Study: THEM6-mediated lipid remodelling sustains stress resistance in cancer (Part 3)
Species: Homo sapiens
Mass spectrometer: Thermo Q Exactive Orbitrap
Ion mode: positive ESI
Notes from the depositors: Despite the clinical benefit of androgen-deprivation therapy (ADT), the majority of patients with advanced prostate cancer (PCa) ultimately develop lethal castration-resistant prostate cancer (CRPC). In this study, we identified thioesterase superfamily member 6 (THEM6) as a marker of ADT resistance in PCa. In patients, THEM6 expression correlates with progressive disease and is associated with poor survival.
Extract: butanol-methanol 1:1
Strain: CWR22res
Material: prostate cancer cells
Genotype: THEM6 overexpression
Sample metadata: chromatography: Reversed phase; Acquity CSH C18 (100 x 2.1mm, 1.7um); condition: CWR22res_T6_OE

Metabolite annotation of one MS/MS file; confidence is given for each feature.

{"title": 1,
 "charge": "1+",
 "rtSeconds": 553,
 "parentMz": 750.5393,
 "peaks": {"56.0583": 7, "71.0276": 7, "133.9190": 9, "172.8833": 8, "184.0727": [100, "C5H15NO4P+"], "185.0764": 12, "191.7818": 8, "361.2720": [13, "C23H37O3+"], "364.2541": 9, "631.8564": 9, "748.4363": 11}}
Interpretation: The ion is best explained as C43H77NO7P+.

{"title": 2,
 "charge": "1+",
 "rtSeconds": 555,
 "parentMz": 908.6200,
 "peaks": {"95.0854": 3, "631.5638": [100, "C41H75O4+"]}}
Interpretation: Lipid: PI 38:2 (C47H87O13P, [M+NH4]+).

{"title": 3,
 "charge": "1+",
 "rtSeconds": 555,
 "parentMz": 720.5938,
 "peaks": {"141.1223": 3, "184.0728": [100, "C5H15NO4P+"], "218.9585": 3, "323.3286": 4, "389.4171": 3, "551.5041": 5}}
Interpretation: Lipid: PC O-32:0 (C40H82NO7P, [M+H]+).

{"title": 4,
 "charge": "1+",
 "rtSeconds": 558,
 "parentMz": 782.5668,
 "peaks": {"86.0963": [4, "C5H12N+"], "146.9814": [9, "C2H5NaO4P+"], "184.0728": 100, "577.5142": 3, "599.4963": 12, "723.4948": 7, "782.5708": [10, "C42H82NNaO8P+ precursor"]}}
Interpretation: The ion is C42H82NNaO8P+.

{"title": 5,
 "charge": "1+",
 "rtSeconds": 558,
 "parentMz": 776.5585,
 "peaks": {"173.9855": 3, "184.0727": [100, "C5H15NO4P+"], "185.0761": 16, "186.0772": 10, "208.9374": 3, "251.9974": 3, "413.3017": [6, "C20H46O6P+"], "524.0925": 3, "678.1586": 4, "751.4438": 4}}
Interpretation: The ion is C45H79NO7P+.

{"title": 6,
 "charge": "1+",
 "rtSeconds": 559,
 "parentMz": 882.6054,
 "peaks": {"122.0870": 2, "247.2410": 3, "340.9244": 2, "341.3038": [16, "C21H41O3+"], "357.0447": 2, "441.5351": 3, "461.7210": 3, "605.5487": [100, "C39H73O4+"], "810.3861": 2}}
Interpretation: [M+NH4]+ of PI 36:1, C45H85O13P (rule-based lipid annotation).

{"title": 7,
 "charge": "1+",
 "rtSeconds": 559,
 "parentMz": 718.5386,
 "peaks": {"95.0854": 2, "184.0728": [83, "C5H15NO4P+"], "239.2361": 3, "265.2508": 3, "577.5174": [100, "C37H69O4+"]}}
Interpretation: The ion is C39H77NO8P+.

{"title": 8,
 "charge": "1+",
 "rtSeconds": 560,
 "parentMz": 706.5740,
 "peaks": {"60.0673": 6, "62.9131": 7, "78.0532": 7, "83.0757": 7, "87.9600": 8, "184.0726": [100, "C5H15NO4P+"], "298.8001": 9, "400.1540": 9, "412.2260": 9, "538.5654": 8, "615.7045": 9}}
Interpretation: [M+H]+ of PC O-31:0, C39H80NO7P (rule-based lipid annotation).
